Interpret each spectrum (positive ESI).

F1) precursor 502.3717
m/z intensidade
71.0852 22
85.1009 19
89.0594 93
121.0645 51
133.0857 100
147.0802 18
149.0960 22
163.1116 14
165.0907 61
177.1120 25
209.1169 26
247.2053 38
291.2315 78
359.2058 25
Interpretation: The ion is C27H52NO7+. Likely class: Benzene and substituted derivatives. Eluted at 19.3 min.
Peaks: 71.0852 = C5H11+; 85.1009 = C6H13+; 121.0645 = C8H9O+; 147.0802 = C10H11O+; 149.0960 = C10H13O+; 163.1116 = C11H15O+; 165.0907 = C10H13O2+; 209.1169 = C12H17O3+; 247.2053 = C17H27O+; 359.2058 = C18H31O7+

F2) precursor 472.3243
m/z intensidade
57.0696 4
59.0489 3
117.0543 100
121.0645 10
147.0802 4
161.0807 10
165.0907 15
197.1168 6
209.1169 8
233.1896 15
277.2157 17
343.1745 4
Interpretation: Ion C25H46NO7+, likely [M+NH4]+ of C25H42O7; structure open. Likely class: Benzene and substituted derivatives. Eluted at 19.5 min.
Possible structures for C25H42O7 [M+NH4]+ (probability): COC(=O)COCCOCCOCCOCCOc1ccc(C(C)(C)CC(C)(C)C)cc1 (in silico), p=0.21; CCCCCCCCc1ccc(OCCOCCOCCOCCOCC(=O)OC)cc1, p=0.04; none of these, p=0.75
Peaks: 57.0696 = C4H9+; 117.0543 = C5H9O3+; 121.0645 = C8H9O+; 161.0807 = C7H13O4+; 165.0907 = C10H13O2+; 197.1168 = C11H17O3+; 209.1169 = C12H17O3+; 233.1896 = C16H25O+; 277.2157 = C18H29O2+; 343.1745 = C17H27O7+

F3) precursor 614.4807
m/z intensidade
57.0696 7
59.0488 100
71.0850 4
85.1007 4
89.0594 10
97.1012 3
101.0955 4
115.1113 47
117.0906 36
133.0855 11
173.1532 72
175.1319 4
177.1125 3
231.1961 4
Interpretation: Ion C31H68NO10+, likely [M+NH4]+ of C31H64O10; structure open. Likely class: Organooxygen compounds. Eluted at 19.5 min.
Possible structures for C31H64O10 [M+NH4]+ (probability): CCCCOCC(C)OCC(C)OCC(C)OCC(C)OCC(C)OCC(C)OCC(C)OCC(C)OCC(C)O, p=0.46; CCCCOC(C)COC(C)COC(C)COC(C)COC(C)COC(C)COC(C)COC(C)COC(C)CO, p=0.09; none of these, p=0.45
Peaks: 57.0696 = C4H9+; 59.0488 = C3H7O+; 89.0594 = C4H9O2+; 101.0955 = C6H13O+; 115.1113 = C7H15O+; 117.0906 = C6H13O2+; 133.0855 = C6H13O3+; 173.1532 = C10H21O2+

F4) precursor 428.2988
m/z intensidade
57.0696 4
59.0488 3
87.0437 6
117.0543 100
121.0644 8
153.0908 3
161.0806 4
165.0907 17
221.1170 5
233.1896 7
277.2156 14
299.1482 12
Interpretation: Ion C23H42NO6+, likely [M+NH4]+ of C23H38O6; structure open. Likely class: Benzene and substituted derivatives. Eluted at 19.6 min.
Possible structures for C23H38O6 [M+NH4]+ (probability): COC(=O)COCCOCCOCCOc1ccc(C(C)(C)CC(C)(C)C)cc1 (in silico), p=0.20; CCCCCCCCc1ccc(OCCOCCOCCOCC(=O)OC)cc1, p=0.04; none of these, p=0.76
Peaks: 57.0696 = C4H9+; 87.0437 = C4H7O2+; 117.0543 = C5H9O3+; 121.0644 = C8H9O+; 161.0806 = C7H13O4+; 165.0907 = C10H13O2+; 221.1170 = C13H17O3+; 233.1896 = C16H25O+; 277.2156 = C18H29O2+; 299.1482 = C15H23O6+

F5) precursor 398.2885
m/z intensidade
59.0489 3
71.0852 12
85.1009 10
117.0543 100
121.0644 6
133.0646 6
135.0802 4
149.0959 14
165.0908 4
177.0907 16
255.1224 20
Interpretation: The ion is C22H40NO5+. Likely class: Phenol ethers. Eluted at 20.3 min.
Peaks: 71.0852 = C5H11+; 85.1009 = C6H13+; 117.0543 = C5H9O3+; 121.0644 = C8H9O+; 133.0646 = C9H9O+; 135.0802 = C9H11O+; 149.0959 = C10H13O+; 177.0907 = C11H13O2+; 255.1224 = C13H19O5+

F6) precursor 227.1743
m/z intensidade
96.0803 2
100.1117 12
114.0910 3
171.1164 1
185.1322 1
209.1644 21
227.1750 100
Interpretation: The ion is C12H23N2O2+. Eluted at 20.6 min.
Peaks: 96.0803 = C6H10N+; 100.1117 = C6H14N+; 114.0910 = C6H12NO+; 209.1644 = C12H21N2O+ (loss of H2O); 227.1750 = C12H23N2O2+ precursor

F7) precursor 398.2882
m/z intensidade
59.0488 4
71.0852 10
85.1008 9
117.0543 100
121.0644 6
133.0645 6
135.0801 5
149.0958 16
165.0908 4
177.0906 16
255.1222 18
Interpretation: The ion is C22H40NO5+. Likely class: Phenol ethers. Eluted at 20.3 min.
Peaks: 71.0852 = C5H11+; 85.1008 = C6H13+; 117.0543 = C5H9O3+; 121.0644 = C8H9O+; 133.0645 = C9H9O+; 135.0801 = C9H11O+; 149.0958 = C10H13O+; 177.0906 = C11H13O2+; 255.1222 = C13H19O5+

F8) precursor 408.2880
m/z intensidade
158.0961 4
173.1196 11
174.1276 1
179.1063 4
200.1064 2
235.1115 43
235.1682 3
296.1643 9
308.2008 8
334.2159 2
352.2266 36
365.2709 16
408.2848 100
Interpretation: Unknown. Eluted at 20.4 min.

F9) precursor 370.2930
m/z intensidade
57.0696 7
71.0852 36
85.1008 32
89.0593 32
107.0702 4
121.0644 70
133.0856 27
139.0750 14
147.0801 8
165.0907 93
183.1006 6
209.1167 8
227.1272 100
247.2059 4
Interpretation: Ion C21H40NO4+, likely [M+NH4]+ of C21H36O4; structure open. Likely class: Phenol ethers. Eluted at 19.2 min.
Possible structures for C21H36O4 [M+NH4]+ (probability): CCCCCCC(C)(C)c1ccc(OCCOCCOCCO)cc1, p=0.29; none of these, p=0.71
Peaks: 57.0696 = C4H9+; 71.0852 = C5H11+; 85.1008 = C6H13+; 121.0644 = C8H9O+; 139.0750 = C8H11O2+; 147.0801 = C10H11O+; 165.0907 = C10H13O2+; 183.1006 = C10H15O3+; 227.1272 = C12H19O4+

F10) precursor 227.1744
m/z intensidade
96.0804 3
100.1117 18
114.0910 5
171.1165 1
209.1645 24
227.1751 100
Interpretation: The ion is C12H23N2O2+. Eluted at 20.4 min.
Peaks: 96.0804 = C6H10N+; 100.1117 = C6H14N+; 114.0910 = C6H12NO+; 209.1645 = C12H21N2O+ (loss of H2O); 227.1751 = C12H23N2O2+ precursor

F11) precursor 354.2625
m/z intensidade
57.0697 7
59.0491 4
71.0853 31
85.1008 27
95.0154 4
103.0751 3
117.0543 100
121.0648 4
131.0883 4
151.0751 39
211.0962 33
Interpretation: Ion C20H36NO4+, likely [M+NH4]+ of C20H32O4; structure open. Eluted at 20.3 min.
Peaks: 57.0697 = C4H9+; 71.0853 = C5H11+; 85.1008 = C6H13+; 117.0543 = C5H9O3+; 151.0751 = C9H11O2+; 211.0962 = C11H15O4+

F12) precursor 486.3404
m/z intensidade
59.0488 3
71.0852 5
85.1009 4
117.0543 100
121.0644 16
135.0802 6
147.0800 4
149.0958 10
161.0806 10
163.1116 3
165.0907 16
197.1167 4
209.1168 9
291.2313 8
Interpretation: The ion is C26H48NO7+. Eluted at 20.2 min.
Peaks: 71.0852 = C5H11+; 85.1009 = C6H13+; 117.0543 = C5H9O3+; 121.0644 = C8H9O+; 135.0802 = C9H11O+; 149.0958 = C10H13O+; 161.0806 = C7H13O4+; 165.0907 = C10H13O2+; 197.1167 = C11H17O3+; 209.1168 = C12H17O3+; 291.2313 = C19H31O2+

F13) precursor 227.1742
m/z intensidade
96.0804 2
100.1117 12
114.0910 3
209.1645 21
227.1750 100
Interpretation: Ion C12H23N2O2+, likely [M+H]+ of C12H22N2O2; structure open. Eluted at 20.9 min.
Possible structures for C12H22N2O2 [M+H]+ (probability): 1,8-diazacyclotetradeca-7,14-diene-7,14-diol, OC1=NCCCCCC(O)=NCCCCC1, p=0.41; 1,8-diazacyclotetradecane-2,7-dione, O=C1CCCCC(=O)NCCCCCCN1, p=0.11; 6-(3,4,5,6-tetrahydro-2H-azepin-7-ylamino)hexanoic acid, O=C(O)CCCCCNC1=NCCCCC1, p=0.06; none of these, p=0.42
Peaks: 96.0804 = C6H10N+; 100.1117 = C6H14N+; 114.0910 = C6H12NO+; 209.1645 = C12H21N2O+ (loss of H2O); 227.1750 = C12H23N2O2+ precursor

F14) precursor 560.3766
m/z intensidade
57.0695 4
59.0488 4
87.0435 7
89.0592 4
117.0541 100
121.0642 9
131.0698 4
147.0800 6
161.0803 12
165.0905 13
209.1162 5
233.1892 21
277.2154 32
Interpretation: Ion C29H54NO9+, likely [M+NH4]+ of C29H50O9; structure open. Likely class: Benzene and substituted derivatives. Eluted at 19.4 min.
Possible structures for C29H50O9 [M+NH4]+ (probability): COC(=O)COCCOCCOCCOCCOCCOCCOc1ccc(C(C)(C)CC(C)(C)C)cc1 (in silico), p=0.22; CCCCCCCCc1ccc(OCCOCCOCCOCCOCCOCCOCC(=O)OC)cc1, p=0.04; none of these, p=0.74
Peaks: 87.0435 = C4H7O2+; 89.0592 = C4H9O2+; 117.0541 = C5H9O3+; 121.0642 = C8H9O+; 147.0800 = C10H11O+; 161.0803 = C7H13O4+; 165.0905 = C10H13O2+; 209.1162 = C12H17O3+; 233.1892 = C16H25O+; 277.2154 = C18H29O2+

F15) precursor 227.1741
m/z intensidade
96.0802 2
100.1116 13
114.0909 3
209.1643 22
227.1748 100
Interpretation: The ion is C12H23N2O2+. Eluted at 20.9 min.
Peaks: 96.0802 = C6H10N+; 100.1116 = C6H14N+; 114.0909 = C6H12NO+; 209.1643 = C12H21N2O+ (loss of H2O); 227.1748 = C12H23N2O2+ precursor

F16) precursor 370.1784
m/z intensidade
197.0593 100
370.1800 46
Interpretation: Level 4: C25H24NO2+. Eluted at 19.6 min.
Peaks: 197.0593 = C13H9O2+; 370.1800 = C25H24NO2+ precursor

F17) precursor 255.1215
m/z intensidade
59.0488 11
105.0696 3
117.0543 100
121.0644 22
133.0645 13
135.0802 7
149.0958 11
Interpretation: The ion is C13H19O5+. Eluted at 20.2 min.
Peaks: 59.0488 = C3H7O+; 117.0543 = C5H9O3+; 121.0644 = C8H9O+; 133.0645 = C9H9O+; 135.0802 = C9H11O+; 149.0958 = C10H13O+

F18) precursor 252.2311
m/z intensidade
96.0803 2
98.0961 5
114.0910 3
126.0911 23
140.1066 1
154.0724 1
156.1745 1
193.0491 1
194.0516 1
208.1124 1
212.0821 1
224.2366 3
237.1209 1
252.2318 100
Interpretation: The ion is C16H30NO+. Eluted at 19.7 min.
Peaks: 96.0803 = C6H10N+; 98.0961 = C6H12N+; 114.0910 = C6H12NO+; 126.0911 = C7H12NO+; 224.2366 = C15H30N+ (loss of CO); 252.2318 = C16H30NO+ precursor

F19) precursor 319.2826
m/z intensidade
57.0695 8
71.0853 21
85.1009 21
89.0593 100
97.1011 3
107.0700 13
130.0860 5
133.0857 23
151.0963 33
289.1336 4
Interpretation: [M+H]+, C18H38O4, CCCCCCCCCCCCOCCOCCOCCO, Triethylene Glycol Monododecyl Ether [level 2] Chain, branch and double-bond positions are not determined. Eluted at 19.6 min.
Peaks: 57.0695 = C4H9+; 71.0853 = C5H11+; 85.1009 = C6H13+; 97.1011 = C7H13+; 107.0700 = C4H11O3+; 151.0963 = C6H15O4+

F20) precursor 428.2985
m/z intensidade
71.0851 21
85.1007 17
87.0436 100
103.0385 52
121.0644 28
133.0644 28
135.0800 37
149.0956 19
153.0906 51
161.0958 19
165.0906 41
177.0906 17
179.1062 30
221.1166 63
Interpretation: The ion is C23H42NO6+. Eluted at 19.4 min.
Peaks: 71.0851 = C5H11+; 85.1007 = C6H13+; 87.0436 = C4H7O2+; 103.0385 = C4H7O3+; 121.0644 = C8H9O+; 133.0644 = C9H9O+; 135.0800 = C9H11O+; 149.0956 = C10H13O+; 153.0906 = C9H13O2+; 161.0958 = C11H13O+; 165.0906 = C10H13O2+; 177.0906 = C11H13O2+; 179.1062 = C11H15O2+; 221.1166 = C13H17O3+

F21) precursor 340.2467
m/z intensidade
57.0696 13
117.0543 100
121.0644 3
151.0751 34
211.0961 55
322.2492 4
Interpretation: The ion is C19H34NO4+. Likely class: Benzene and substituted derivatives. Eluted at 19.7 min.
Peaks: 57.0696 = C4H9+; 117.0543 = C5H9O3+; 151.0751 = C9H11O2+; 211.0961 = C11H15O4+

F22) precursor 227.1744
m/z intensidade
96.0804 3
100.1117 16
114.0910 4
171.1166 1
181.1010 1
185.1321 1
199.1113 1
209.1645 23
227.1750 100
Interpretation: The ion is C12H23N2O2+. Eluted at 20.5 min.
Peaks: 96.0804 = C6H10N+; 100.1117 = C6H14N+; 114.0910 = C6H12NO+; 209.1645 = C12H21N2O+ (loss of H2O); 227.1750 = C12H23N2O2+ precursor

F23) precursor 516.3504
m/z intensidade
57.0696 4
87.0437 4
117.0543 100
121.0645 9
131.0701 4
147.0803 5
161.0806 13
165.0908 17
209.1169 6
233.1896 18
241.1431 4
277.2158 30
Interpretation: Ion C27H50NO8+, likely [M+NH4]+ of C27H46O8; structure open. Likely class: Benzene and substituted derivatives. Eluted at 19.5 min.
Possible structures for C27H46O8 [M+NH4]+ (probability): COC(=O)COCCOCCOCCOCCOCCOc1ccc(C(C)(C)CC(C)(C)C)cc1 (in silico), p=0.23; none of these, p=0.77
Peaks: 87.0437 = C4H7O2+; 117.0543 = C5H9O3+; 121.0645 = C8H9O+; 131.0701 = C6H11O3+; 147.0803 = C10H11O+; 161.0806 = C7H13O4+; 165.0908 = C10H13O2+; 209.1169 = C12H17O3+; 233.1896 = C16H25O+; 277.2158 = C18H29O2+

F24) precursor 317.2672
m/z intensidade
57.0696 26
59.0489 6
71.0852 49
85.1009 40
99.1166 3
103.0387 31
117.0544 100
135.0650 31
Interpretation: Ion C18H37O4+, likely [M+H]+ of C18H36O4; structure open. Eluted at 20.5 min.
Peaks: 57.0696 = C4H9+; 59.0489 = C3H7O+; 71.0852 = C5H11+; 85.1009 = C6H13+; 103.0387 = C4H7O3+; 117.0544 = C5H9O3+; 135.0650 = C5H11O4+

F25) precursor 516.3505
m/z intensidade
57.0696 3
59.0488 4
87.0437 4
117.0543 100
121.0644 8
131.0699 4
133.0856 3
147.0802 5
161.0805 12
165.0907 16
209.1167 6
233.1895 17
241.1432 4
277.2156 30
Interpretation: Ion C27H50NO8+, likely [M+NH4]+ of C27H46O8; structure open. Likely class: Benzene and substituted derivatives. Eluted at 19.5 min.
Possible structures for C27H46O8 [M+NH4]+ (probability): COC(=O)COCCOCCOCCOCCOCCOc1ccc(C(C)(C)CC(C)(C)C)cc1 (in silico), p=0.23; none of these, p=0.77
Peaks: 117.0543 = C5H9O3+; 121.0644 = C8H9O+; 147.0802 = C10H11O+; 161.0805 = C7H13O4+; 165.0907 = C10H13O2+; 209.1167 = C12H17O3+; 233.1895 = C16H25O+; 277.2156 = C18H29O2+

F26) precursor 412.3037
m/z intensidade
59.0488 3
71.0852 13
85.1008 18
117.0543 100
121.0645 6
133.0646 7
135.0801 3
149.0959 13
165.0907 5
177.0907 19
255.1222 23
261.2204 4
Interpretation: The ion is C23H42NO5+. Eluted at 20.4 min.
Peaks: 71.0852 = C5H11+; 85.1008 = C6H13+; 117.0543 = C5H9O3+; 121.0645 = C8H9O+; 133.0646 = C9H9O+; 149.0959 = C10H13O+; 165.0907 = C10H13O2+; 177.0907 = C11H13O2+; 255.1222 = C13H19O5+

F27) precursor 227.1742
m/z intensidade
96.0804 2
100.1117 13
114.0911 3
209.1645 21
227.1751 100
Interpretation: The ion is C12H23N2O2+. Eluted at 20.7 min.
Peaks: 96.0804 = C6H10N+; 100.1117 = C6H14N+; 114.0911 = C6H12NO+; 209.1645 = C12H21N2O+ (loss of H2O); 227.1751 = C12H23N2O2+ precursor

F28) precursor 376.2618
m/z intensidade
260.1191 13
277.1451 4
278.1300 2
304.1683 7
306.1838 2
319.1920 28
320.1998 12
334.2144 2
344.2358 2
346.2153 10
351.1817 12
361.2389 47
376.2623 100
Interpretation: The ion is C26H34NO+. Eluted at 20.8 min.
Peaks: 260.1191 = C19H16O+•; 304.1683 = C21H22NO+ (loss of C5H12); 319.1920 = C22H25NO+•; 320.1998 = C22H26NO+ (loss of C4H8); 346.2153 = C24H28NO+ (loss of C2H6); 361.2389 = C25H31NO+•; 376.2623 = C26H34NO+ precursor

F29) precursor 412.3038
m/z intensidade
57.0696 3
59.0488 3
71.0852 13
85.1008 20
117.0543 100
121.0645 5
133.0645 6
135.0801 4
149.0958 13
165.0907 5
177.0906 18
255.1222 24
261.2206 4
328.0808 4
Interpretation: Ion C23H42NO5+, likely [M+NH4]+ of C23H38O5; structure open. Eluted at 20.5 min.
Peaks: 71.0852 = C5H11+; 85.1008 = C6H13+; 117.0543 = C5H9O3+; 121.0645 = C8H9O+; 133.0645 = C9H9O+; 149.0958 = C10H13O+; 165.0907 = C10H13O2+; 177.0906 = C11H13O2+; 255.1222 = C13H19O5+

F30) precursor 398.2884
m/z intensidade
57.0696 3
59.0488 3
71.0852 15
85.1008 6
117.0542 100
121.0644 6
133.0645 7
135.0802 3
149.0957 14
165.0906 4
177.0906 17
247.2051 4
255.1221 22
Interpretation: The ion is C22H40NO5+. Likely class: Phenol ethers. Eluted at 20.1 min.
Peaks: 71.0852 = C5H11+; 85.1008 = C6H13+; 117.0542 = C5H9O3+; 121.0644 = C8H9O+; 133.0645 = C9H9O+; 149.0957 = C10H13O+; 165.0906 = C10H13O2+; 177.0906 = C11H13O2+; 255.1221 = C13H19O5+

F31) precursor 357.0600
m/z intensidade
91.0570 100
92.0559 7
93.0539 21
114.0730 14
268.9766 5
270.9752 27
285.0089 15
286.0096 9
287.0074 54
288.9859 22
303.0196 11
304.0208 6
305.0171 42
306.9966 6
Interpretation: Unassigned. Eluted at 20.9 min.

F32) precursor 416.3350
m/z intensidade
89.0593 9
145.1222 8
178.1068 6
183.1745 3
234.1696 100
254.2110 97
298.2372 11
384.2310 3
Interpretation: Ion C23H46NO5+, likely [M+H]+ of C23H45NO5; structure open. Likely class: Carboxylic acids and derivatives. Eluted at 20.4 min.
Possible structures for C23H45NO5 [M+H]+ (probability): CCCCCCCCCCCC(=O)N(C)CC(=O)OCCOCCOCCCC (in silico), p=0.16; none of these, p=0.84
Peaks: 145.1222 = C8H17O2+; 178.1068 = C7H16NO4+; 234.1696 = C11H24NO4+; 254.2110 = C15H28NO2+; 298.2372 = C17H32NO3+

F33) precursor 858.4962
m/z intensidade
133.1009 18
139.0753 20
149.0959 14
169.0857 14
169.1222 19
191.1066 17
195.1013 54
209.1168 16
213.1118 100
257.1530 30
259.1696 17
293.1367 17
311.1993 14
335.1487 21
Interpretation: Level 3: related to the [M+NH4]+ ion of pectenotoxin 2, CC1=CC(C)CC2(C)CCC(O2)C23CCC(C)(CC(O2)C2OC(C)(CC2=O)C(O)C2CCC4(CCCC(O4)C(C)C(=O)OC4CC(C5(O)OCCC(C)C5O)OC4C=C1)O2)O3, with -H2O (-18.0106 Da). Ion formula C47H72NO13+. The formula is firmer than the structure. Eluted at 20.8 min.
Peaks: 133.1009 = C10H13+; 139.0753 = C8H11O2+; 149.0959 = C10H13O+; 169.1222 = C10H17O2+; 191.1066 = C12H15O2+; 195.1013 = C11H15O3+; 209.1168 = C12H17O3+; 213.1118 = C11H17O4+; 257.1530 = C17H21O2+; 293.1367 = C16H21O5+; 335.1487 = C18H23O6+

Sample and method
Source given for the study: environmental samples
Acquired on: LTQ Orbitrap Elite
This injection: material: bulk seawater dissolved organic matter; extract: solid phase extraction, PPL 200 mg
Data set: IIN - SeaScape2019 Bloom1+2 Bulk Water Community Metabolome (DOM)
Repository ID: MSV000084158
